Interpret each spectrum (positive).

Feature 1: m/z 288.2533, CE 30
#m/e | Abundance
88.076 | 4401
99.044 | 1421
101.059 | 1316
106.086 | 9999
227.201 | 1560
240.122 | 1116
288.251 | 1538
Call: Lauryl diethanolamide, CCCCCCCCCCCC(=O)N(CCO)CCO or a close isomer (C16H33NO3, [M+H]+). RT 377 s.
Ranked candidates for C16H33NO3 [M+H]+: Lauryl diethanolamide, CCCCCCCCCCCC(=O)N(CCO)CCO: 0.16; something else: 0.84
Assigned peaks: 288.251 precursor; 106.086 C4H12NO2+; 101.059 C5H9O2+; 99.044 C5H7O2+; 88.076 C4H10NO+

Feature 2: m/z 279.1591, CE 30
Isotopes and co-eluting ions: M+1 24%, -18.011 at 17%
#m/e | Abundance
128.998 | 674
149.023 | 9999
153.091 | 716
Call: Composition C16H23O4+; not identified further. RT 386 s.
Ranked candidates for C16H22O4 [M+H]+: Dibutyl phthalate, CCCCOC(=O)c1ccccc1C(=O)OCCCC: 0.26; Diisobutyl phthalate, CC(C)COC(=O)c1ccccc1C(=O)OCC(C)C: 0.06; Octyl hydrogen phthalate, CCCCCCCCOC(=O)c1ccccc1C(=O)O: 0.05; something else: 0.63
Assigned peaks: 153.091 C9H13O2+; 149.023 C8H5O3+

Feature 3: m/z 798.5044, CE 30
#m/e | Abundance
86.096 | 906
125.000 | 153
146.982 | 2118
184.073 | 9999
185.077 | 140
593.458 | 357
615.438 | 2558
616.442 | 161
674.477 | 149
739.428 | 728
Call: Composition C44H74NNaO8P+; not identified further. RT 377 s.
Assigned peaks: 739.428 C41H65NaO8P+ (C3H9N lost); 146.982 C2H5NaO4P+; 86.096 C5H12N+

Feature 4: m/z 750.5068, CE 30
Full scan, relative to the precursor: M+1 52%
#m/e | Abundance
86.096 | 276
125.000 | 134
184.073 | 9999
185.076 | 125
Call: Ion C42H73NO8P+, likely [M+H]+ of C42H72NO8P; structure open. RT 384 s.
Assigned peaks: 184.073 C5H15NO4P+

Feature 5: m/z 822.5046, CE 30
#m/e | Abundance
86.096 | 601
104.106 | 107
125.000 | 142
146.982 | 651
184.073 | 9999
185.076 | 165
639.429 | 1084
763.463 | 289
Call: Composition C46H74NNaO8P+; not identified further. RT 377 s.
Assigned peaks: 146.982 C2H5NaO4P+; 86.096 C5H12N+

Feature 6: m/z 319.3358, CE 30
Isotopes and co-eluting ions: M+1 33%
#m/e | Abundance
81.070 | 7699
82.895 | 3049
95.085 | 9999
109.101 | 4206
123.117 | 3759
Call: Composition C23H43+; not identified further. RT 381 s.
Assigned peaks: 123.117 C9H15+; 109.101 C8H13+; 95.085 C7H11+; 81.070 C6H9+

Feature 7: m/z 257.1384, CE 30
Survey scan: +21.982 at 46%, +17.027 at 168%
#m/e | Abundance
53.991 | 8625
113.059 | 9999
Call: Composition C13H21O5+; not identified further. This ion alone may not settle the call. RT 381 s.
Assigned peaks: 113.059 C6H9O2+

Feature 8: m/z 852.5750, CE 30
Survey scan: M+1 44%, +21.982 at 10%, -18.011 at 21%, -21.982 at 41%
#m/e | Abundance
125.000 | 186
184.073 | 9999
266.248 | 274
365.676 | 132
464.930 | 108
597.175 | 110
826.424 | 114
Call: Composition C47H83NO10P+; not identified further. RT 387 s.
Assigned peaks: 184.073 C5H15NO4P+

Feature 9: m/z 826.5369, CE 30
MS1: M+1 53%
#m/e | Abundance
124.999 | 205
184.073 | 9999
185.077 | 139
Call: [M+H]+ of PC 40:10, C48H76NO8P. RT 387 s.
Assigned peaks: 184.073 C5H15NO4P+

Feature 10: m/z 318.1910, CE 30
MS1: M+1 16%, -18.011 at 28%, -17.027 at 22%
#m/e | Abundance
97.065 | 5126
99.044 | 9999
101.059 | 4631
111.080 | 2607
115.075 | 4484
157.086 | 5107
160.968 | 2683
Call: Tentative composition C15H28NO6+. RT 386 s.
Assigned peaks: 157.086 C8H13O3+; 115.075 C6H11O2+; 111.080 C7H11O+; 101.059 C5H9O2+; 99.044 C5H7O2+; 97.065 C6H9O+

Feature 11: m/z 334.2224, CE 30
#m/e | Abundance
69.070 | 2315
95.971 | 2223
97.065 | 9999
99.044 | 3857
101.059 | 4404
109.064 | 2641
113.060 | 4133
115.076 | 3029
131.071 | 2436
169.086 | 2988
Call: Composition C16H32NO6+; not identified further. RT 375 s.
Assigned peaks: 169.086 C9H13O3+; 131.071 C6H11O3+; 115.076 C6H11O2+; 113.060 C6H9O2+; 109.064 C7H9O+; 101.059 C5H9O2+; 99.044 C5H7O2+; 97.065 C6H9O+; 69.070 C5H9+

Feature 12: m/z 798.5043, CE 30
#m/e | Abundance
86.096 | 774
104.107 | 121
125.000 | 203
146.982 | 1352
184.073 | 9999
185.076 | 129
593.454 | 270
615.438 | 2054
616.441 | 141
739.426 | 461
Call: Composition C44H74NNaO8P+; not identified further. Class: Glycerophospholipids. RT 383 s.
Assigned peaks: 146.982 C2H5NaO4P+; 86.096 C5H12N+

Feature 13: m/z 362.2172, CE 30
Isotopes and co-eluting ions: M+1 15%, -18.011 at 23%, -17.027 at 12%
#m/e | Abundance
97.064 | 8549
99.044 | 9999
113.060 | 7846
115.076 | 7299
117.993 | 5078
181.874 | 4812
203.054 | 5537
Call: Composition C17H32NO7+; not identified further. RT 383 s.
Ranked candidates for C17H28O7 [M+NH4]+: [6-oxo-6-(2-prop-2-enoyloxyethoxy)hexyl] 6-hydroxyhexanoate, C=CC(=O)OCCOC(=O)CCCCCOC(=O)CCCCCO: 0.11; C=CC(=O)OCCCOC(C1COC(C)(C)O1)C1COC(C)(C)O1: 0.04; something else: 0.85
Assigned peaks: 203.054 C8H11O6+; 115.076 C6H11O2+; 113.060 C6H9O2+; 99.044 C5H7O2+; 97.064 C6H9O+

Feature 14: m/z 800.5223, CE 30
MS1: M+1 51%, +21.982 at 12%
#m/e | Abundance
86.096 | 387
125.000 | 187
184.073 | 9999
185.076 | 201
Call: Ion C46H75NO8P+, likely [M+H]+ of C46H74NO8P; structure open. RT 380 s.
Assigned peaks: 184.073 C5H15NO4P+

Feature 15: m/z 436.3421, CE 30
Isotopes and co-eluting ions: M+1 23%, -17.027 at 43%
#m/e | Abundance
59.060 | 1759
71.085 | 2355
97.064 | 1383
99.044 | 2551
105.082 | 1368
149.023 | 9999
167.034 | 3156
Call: Ion C26H46NO4+, likely [M+NH4]+ of C26H42O4; structure open. RT 377 s.
Assigned peaks: 167.034 C8H7O4+; 149.023 C8H5O3+; 99.044 C5H7O2+; 97.064 C6H9O+; 71.085 C5H11+

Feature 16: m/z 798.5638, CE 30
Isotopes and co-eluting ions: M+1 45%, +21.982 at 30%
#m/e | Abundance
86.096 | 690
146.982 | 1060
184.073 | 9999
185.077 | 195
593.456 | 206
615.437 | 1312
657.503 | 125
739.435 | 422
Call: [M+H]+ of PC 36:4;O, C44H80NO9P. RT 381 s.
Assigned peaks: 615.437 C34H64O7P+; 184.073 C5H15NO4P+; 86.096 C5H12N+

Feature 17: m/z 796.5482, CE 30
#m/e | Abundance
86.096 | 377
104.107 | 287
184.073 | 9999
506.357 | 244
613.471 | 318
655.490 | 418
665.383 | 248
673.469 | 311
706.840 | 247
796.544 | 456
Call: Ion C44H79NO9P+, likely [M+H]+ of C44H78NO9P; structure open. RT 378 s.
Assigned peaks: 796.544 precursor; 655.490 C34H72O9P+; 184.073 C5H15NO4P+

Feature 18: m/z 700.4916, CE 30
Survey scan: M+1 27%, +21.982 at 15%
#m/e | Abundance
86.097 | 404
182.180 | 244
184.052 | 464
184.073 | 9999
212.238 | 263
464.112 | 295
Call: phosphatidylcholine; PC 30:3; C38H70NO8P; [M+H]+. Only the total of carbons and double bonds is known. RT 376 s.
Assigned peaks: 184.073 C5H15NO4P+; 86.097 C5H12N+

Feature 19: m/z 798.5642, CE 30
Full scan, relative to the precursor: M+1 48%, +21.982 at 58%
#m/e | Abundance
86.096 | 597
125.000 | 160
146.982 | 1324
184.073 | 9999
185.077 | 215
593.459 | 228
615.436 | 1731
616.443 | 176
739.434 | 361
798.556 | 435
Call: [M+H]+ of PC 36:4;O, C44H80NO9P. RT 375 s.
Assigned peaks: 798.556 precursor; 615.436 C34H64O7P+; 184.073 C5H15NO4P+; 86.096 C5H12N+

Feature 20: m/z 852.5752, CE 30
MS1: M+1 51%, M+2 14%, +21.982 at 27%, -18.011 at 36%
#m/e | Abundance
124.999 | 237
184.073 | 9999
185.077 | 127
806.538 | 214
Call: Composition C47H83NO10P+; not identified further. RT 375 s.
Assigned peaks: 184.073 C5H15NO4P+

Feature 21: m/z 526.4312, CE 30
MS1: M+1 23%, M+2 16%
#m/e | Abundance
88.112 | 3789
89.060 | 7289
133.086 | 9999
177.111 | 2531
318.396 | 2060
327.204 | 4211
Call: Composition C27H60NO8+; not identified further. RT 388 s.

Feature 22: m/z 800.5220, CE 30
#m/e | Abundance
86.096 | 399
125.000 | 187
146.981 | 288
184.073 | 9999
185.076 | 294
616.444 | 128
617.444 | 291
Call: Ion C46H75NO8P+, likely [M+H]+ of C46H74NO8P; structure open. RT 385 s.
Assigned peaks: 184.073 C5H15NO4P+

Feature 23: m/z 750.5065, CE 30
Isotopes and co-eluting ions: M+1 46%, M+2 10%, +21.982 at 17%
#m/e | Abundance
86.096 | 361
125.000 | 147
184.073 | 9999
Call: Ion C42H73NO8P+, likely [M+H]+ of C42H72NO8P; structure open. RT 378 s.
Assigned peaks: 184.073 C5H15NO4P+

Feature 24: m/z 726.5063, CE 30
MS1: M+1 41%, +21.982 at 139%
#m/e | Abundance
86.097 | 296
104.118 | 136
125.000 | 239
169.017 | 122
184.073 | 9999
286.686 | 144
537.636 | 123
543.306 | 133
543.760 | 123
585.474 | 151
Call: Level 3: PC 32:4 | C40H72NO8P | [M+H]+. RT 383 s.
Assigned peaks: 184.073 C5H15NO4P+

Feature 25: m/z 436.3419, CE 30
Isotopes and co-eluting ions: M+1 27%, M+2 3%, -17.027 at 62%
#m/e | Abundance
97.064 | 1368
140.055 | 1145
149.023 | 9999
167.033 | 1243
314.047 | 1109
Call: Composition C26H46NO4+; not identified further. Class: Benzene and substituted derivatives. RT 383 s.
Ranked candidates for C26H42O4 [M+NH4]+: Dinonyl phthalate, CCCCCCCCCOC(=O)c1ccccc1C(=O)OCCCCCCCCC: 0.09; 2-octadecoxycarbonylbenzoic acid, CCCCCCCCCCCCCCCCCCOC(=O)c1ccccc1C(=O)O: 0.04; bis(2-ethylheptyl) benzene-1,2-dicarboxylate, CCCCCC(CC)COC(=O)c1ccccc1C(=O)OCC(CC)CCCCC: 0.03; something else: 0.84
Assigned peaks: 167.033 C8H7O4+; 149.023 C8H5O3+; 97.064 C6H9O+

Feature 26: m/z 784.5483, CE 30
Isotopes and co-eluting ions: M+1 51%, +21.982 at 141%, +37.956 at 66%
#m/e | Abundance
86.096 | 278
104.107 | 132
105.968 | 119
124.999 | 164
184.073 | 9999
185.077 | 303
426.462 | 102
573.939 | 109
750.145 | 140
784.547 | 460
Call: Tentative composition C43H79NO9P+. RT 378 s.
Assigned peaks: 784.547 precursor; 184.073 C5H15NO4P+

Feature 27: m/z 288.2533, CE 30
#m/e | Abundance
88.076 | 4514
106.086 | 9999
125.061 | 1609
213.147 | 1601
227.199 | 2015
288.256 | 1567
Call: Lauryl diethanolamide, CCCCCCCCCCCC(=O)N(CCO)CCO or a close isomer (C16H33NO3, [M+H]+). RT 385 s.
Ranked candidates for C16H33NO3 [M+H]+: Lauryl diethanolamide, CCCCCCCCCCCC(=O)N(CCO)CCO: 0.16; something else: 0.84
Assigned peaks: 288.256 precursor; 106.086 C4H12NO2+; 88.076 C4H10NO+

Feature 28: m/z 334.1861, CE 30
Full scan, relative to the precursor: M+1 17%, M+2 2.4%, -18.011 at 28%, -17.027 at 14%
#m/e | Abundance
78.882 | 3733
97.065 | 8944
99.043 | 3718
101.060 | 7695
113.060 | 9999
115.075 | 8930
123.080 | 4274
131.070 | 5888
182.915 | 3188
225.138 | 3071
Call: Composition C15H28NO7+; not identified further. RT 377 s.
Assigned peaks: 131.070 C6H11O3+; 123.080 C8H11O+; 115.075 C6H11O2+; 113.060 C6H9O2+; 101.060 C5H9O2+; 99.043 C5H7O2+; 97.065 C6H9O+

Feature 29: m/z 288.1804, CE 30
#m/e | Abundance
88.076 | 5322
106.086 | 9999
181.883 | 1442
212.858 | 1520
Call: Composition C14H26NO5+; not identified further. RT 380 s.
Assigned peaks: 106.086 C4H12NO2+; 88.076 C4H10NO+

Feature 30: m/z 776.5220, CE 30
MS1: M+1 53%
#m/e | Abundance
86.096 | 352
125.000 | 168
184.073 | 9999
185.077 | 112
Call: Ion C44H75NO8P+, likely [M+H]+ of C44H74NO8P; structure open. RT 384 s.
Assigned peaks: 184.073 C5H15NO4P+

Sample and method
Organism or sample type: Caenorhabditis elegans
Mass spectrometer: Thermo Orbitrap ID-X Tribrid
Method: positive mode lipidomics, C18
Time: day 1 adult
Medium: NGM plates with OP50, 51 mM NaCl
Genotype: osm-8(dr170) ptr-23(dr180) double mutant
Material: whole worms (day 1 adults)
Sample: sample source: C.Elegans tissue
Title: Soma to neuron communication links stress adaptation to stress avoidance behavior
